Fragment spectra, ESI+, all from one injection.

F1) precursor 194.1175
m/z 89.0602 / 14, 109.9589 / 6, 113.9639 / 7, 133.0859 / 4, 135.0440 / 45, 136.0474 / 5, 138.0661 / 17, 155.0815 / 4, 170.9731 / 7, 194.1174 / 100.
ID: Ion formula C11H16NO2+; adduct and structure open. tR 4.5 min.
Annotated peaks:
- 194.1174 C11H16NO2+ precursor
- 135.0440 C8H7O2+

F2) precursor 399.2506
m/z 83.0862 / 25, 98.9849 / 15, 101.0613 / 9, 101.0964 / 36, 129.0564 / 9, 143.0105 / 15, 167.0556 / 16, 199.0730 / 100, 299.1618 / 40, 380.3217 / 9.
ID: Tentative: Tri(butoxyethyl)phosphate (C18H39O7P, [M+H]+), CCCCOCCOP(=O)(OCCOCCCC)OCCOCCCC, or a close isomer. tR 4.5 min.
Annotated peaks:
- 299.1618 C12H28O6P+
- 199.0730 C6H16O5P+
- 143.0105 C2H8O5P+
- 101.0964 C6H13O+
- 98.9849 H4O4P+
- 83.0862 C6H11+

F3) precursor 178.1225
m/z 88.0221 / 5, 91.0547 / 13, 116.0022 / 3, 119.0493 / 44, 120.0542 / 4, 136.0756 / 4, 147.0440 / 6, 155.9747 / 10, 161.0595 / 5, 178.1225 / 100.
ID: Ion formula C11H16NO+; adduct and structure open. tR 4.6 min.
Annotated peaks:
- 178.1225 C11H16NO+ precursor
- 136.0756 C8H10NO+
- 119.0493 C8H7O+
- 91.0547 C7H7+

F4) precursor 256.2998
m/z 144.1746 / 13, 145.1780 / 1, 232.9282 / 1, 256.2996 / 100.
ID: Ion formula C17H38N+; adduct and structure open. tR 4.7 min.
Annotated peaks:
- 256.2996 C17H38N+ precursor
- 144.1746 C9H22N+

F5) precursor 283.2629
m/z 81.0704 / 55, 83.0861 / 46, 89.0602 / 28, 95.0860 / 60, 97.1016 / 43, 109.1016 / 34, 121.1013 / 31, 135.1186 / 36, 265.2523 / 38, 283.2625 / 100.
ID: Ion formula C18H35O2+; adduct and structure open. tR 4.7 min.
Annotated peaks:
- 283.2625 C18H35O2+ precursor
- 265.2523 C18H33O+
- 121.1013 C9H13+
- 109.1016 C8H13+
- 97.1016 C7H13+
- 95.0860 C7H11+
- 83.0861 C6H11+
- 81.0704 C6H9+

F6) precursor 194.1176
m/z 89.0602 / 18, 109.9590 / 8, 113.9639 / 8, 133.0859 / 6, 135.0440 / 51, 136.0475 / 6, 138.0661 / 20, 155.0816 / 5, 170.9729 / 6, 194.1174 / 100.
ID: Ion formula C11H16NO2+; adduct and structure open. tR 4.7 min.
Annotated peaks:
- 194.1174 C11H16NO2+ precursor
- 135.0440 C8H7O2+

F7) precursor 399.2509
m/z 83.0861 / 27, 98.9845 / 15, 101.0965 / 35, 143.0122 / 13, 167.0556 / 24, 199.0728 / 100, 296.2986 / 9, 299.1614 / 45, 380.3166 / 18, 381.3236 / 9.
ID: Tri(butoxyethyl)phosphate, CCCCOCCOP(=O)(OCCOCCCC)OCCOCCCC or a close isomer (C18H39O7P, [M+H]+). tR 4.7 min.
Annotated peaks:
- 299.1614 C12H28O6P+
- 199.0728 C6H16O5P+
- 101.0965 C6H13O+
- 98.9845 H4O4P+
- 83.0861 C6H11+
Candidates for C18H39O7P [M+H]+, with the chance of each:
- Tri(butoxyethyl)phosphate, CCCCOCCOP(=O)(OCCOCCCC)OCCOCCCC, p=0.43
- not listed, p=0.57

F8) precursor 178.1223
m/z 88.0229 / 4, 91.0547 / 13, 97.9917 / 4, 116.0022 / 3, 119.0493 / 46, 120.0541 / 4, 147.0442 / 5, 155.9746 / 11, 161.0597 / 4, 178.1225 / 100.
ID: Ion formula C11H16NO+; adduct and structure open. tR 4.7 min.
Annotated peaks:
- 178.1225 C11H16NO+ precursor
- 119.0493 C8H7O+
- 91.0547 C7H7+

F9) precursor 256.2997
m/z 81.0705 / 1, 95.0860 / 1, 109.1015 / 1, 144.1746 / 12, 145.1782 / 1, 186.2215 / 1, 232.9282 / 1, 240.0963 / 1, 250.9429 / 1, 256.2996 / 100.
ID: Ion formula C17H38N+; adduct and structure open. tR 4.8 min.
Annotated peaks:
- 256.2996 C17H38N+ precursor
- 186.2215 C12H28N+
- 144.1746 C9H22N+

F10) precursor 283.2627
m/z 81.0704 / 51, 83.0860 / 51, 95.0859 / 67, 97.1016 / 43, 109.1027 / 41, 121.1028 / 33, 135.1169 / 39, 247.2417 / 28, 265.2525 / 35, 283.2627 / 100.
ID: Ion formula C18H35O2+; adduct and structure open. tR 4.8 min.
Annotated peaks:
- 283.2627 C18H35O2+ precursor
- 265.2525 C18H33O+
- 247.2417 C18H31+
- 135.1169 C10H15+
- 97.1016 C7H13+
- 95.0859 C7H11+
- 83.0860 C6H11+
- 81.0704 C6H9+

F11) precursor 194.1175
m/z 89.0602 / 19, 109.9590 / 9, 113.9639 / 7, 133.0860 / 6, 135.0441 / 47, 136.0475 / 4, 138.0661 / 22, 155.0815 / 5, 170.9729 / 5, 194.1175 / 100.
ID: Ion formula C11H16NO2+; adduct and structure open. tR 4.8 min.
Annotated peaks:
- 194.1175 C11H16NO2+ precursor
- 135.0441 C8H7O2+

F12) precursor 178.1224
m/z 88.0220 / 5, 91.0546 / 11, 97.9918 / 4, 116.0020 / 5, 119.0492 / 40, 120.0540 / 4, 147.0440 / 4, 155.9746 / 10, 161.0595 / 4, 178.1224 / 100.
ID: Ion formula C11H16NO+; adduct and structure open. tR 4.8 min.
Annotated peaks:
- 178.1224 C11H16NO+ precursor
- 119.0492 C8H7O+
- 91.0546 C7H7+

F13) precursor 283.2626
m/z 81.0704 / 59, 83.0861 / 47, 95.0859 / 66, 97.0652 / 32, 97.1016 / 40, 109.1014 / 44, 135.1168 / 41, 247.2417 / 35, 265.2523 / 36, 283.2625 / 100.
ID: Tentative: FA 18:1 (C18H34O2, [M+H]+). tR 4.9 min.
Annotated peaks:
- 283.2625 C18H35O2+ precursor
- 265.2523 C18H33O+
- 247.2417 C18H31+
- 135.1168 C10H15+
- 109.1014 C8H13+
- 97.1016 C7H13+
- 97.0652 C6H9O+
- 95.0859 C7H11+
- 83.0861 C6H11+
- 81.0704 C6H9+

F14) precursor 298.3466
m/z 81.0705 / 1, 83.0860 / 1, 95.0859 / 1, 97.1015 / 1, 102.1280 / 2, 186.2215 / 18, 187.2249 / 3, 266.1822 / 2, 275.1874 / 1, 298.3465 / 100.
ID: Ion formula C20H44N+; adduct and structure open. tR 5.2 min.
Annotated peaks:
- 298.3465 C20H44N+ precursor
- 186.2215 C12H28N+
- 102.1280 C6H16N+
- 97.1015 C7H13+
- 83.0860 C6H11+

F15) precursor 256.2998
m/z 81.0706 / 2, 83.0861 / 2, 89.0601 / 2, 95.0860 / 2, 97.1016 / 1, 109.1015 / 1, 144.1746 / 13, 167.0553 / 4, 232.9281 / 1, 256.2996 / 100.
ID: Ion formula C17H38N+; adduct and structure open. tR 5.2 min.
Annotated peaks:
- 256.2996 C17H38N+ precursor
- 144.1746 C9H22N+
- 97.1016 C7H13+
- 83.0861 C6H11+

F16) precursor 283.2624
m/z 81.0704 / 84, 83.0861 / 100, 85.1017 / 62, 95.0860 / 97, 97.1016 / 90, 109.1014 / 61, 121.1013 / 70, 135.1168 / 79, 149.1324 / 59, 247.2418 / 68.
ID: C18H34O2, [M+H]+: FA 18:1 or an isomer (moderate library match). tR 5.3 min.
Annotated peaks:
- 247.2418 C18H31+
- 149.1324 C11H17+
- 135.1168 C10H15+
- 121.1013 C9H13+
- 109.1014 C8H13+
- 97.1016 C7H13+
- 95.0860 C7H11+
- 85.1017 C6H13+
- 83.0861 C6H11+
- 81.0704 C6H9+

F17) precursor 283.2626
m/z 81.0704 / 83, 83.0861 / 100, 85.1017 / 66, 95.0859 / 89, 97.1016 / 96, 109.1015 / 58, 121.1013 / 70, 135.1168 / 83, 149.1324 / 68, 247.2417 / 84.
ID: Ion formula C18H35O2+; adduct and structure open. tR 5.4 min.
Annotated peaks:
- 247.2417 C18H31+
- 149.1324 C11H17+
- 135.1168 C10H15+
- 121.1013 C9H13+
- 109.1015 C8H13+
- 97.1016 C7H13+
- 95.0859 C7H11+
- 85.1017 C6H13+
- 83.0861 C6H11+
- 81.0704 C6H9+

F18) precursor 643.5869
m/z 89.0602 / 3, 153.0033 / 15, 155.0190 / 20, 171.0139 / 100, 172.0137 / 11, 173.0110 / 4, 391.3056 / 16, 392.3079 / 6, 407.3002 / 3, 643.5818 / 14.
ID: No confident match or formula. tR 5.4 min.

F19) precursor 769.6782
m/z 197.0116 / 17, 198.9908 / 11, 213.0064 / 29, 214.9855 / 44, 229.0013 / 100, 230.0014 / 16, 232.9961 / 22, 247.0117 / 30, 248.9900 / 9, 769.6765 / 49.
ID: No annotation. tR 5.5 min.

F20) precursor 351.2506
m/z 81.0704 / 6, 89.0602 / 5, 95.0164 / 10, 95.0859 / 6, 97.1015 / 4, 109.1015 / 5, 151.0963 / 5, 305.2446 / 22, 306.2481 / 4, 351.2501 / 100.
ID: Ion formula C19H36NaO4+; adduct and structure open. Another ion of the same compound would help confirm this. tR 5.5 min.
Annotated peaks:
- 351.2501 C19H36NaO4+ precursor
- 305.2446 C18H34NaO2+
- 151.0963 C6H15O4+
- 109.1015 C8H13+
- 97.1015 C7H13+
- 95.0859 C7H11+
- 81.0704 C6H9+

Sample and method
Mass spectrometer: Q Exactive
Sample: run type: blank
Project: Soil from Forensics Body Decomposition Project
